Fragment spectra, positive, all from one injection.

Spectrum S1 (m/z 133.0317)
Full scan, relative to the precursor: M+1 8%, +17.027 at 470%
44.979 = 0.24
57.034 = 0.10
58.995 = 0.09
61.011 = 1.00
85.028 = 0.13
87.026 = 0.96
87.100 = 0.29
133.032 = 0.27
Composition C5H9O2S+; not identified further. Elutes at 8.2 min. CE 50.
Peak formulas, by exact mass: 44.979: CHS+ loss of C4H8O2; 57.034: C3H5O+ loss of C2H4OS; 58.995: C2H3S+ loss of C3H6O2; 61.011: C2H5S+ loss of C3H4O2; 85.028: C4H5O2+ loss of CH4S; 87.026: C4H7S+ loss of CH2O2; 133.032: C5H9O2S+ precursor

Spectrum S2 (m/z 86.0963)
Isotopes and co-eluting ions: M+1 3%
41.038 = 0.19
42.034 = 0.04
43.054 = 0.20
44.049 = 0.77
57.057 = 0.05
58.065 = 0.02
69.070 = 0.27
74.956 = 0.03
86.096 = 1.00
Composition C5H12N+; not identified further. May be an in-source fragment. Elutes at 8.2 min. CE 50.
Peak formulas, by exact mass: 41.038: C3H5+ loss of C2H7N; 42.034: C2H4N+ loss of C3H8; 43.054: C3H7+ loss of C2H5N; 44.049: C2H6N+ loss of C3H6; 69.070: C5H9+ loss of NH3; 86.096: C5H12N+ precursor

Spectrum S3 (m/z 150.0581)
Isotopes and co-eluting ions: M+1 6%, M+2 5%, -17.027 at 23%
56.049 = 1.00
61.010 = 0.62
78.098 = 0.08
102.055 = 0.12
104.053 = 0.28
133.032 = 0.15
Putatively Methionine (C5H11NO2S, [M+H]+): CSCCC(N)C(=O)O. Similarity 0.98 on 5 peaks. Elutes at 8.2 min. CE 50.
Peak formulas, by exact mass: 56.049: C3H6N+ loss of C2H6O2S; 61.010: C2H5S+ loss of C3H7NO2; 102.055: C4H8NO2+ loss of CH4S; 104.053: C4H10NS+ loss of CH2O2; 133.032: C5H9O2S+ loss of NH3

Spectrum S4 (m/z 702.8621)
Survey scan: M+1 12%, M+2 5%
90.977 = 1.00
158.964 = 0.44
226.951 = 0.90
Not annotated. Elutes at 8.3 min. CE 50.

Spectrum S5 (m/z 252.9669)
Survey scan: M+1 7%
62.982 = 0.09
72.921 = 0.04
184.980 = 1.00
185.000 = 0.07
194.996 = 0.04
Not annotated. Elutes at 8.3 min. CE 50.

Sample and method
Species: Escherichia coli
MS platform: Thermo Orbitrap Exploris 240
Run details: material: culture supernatant; time: 4 h; strain: clinical isolate; dose: 4x MIC
Title: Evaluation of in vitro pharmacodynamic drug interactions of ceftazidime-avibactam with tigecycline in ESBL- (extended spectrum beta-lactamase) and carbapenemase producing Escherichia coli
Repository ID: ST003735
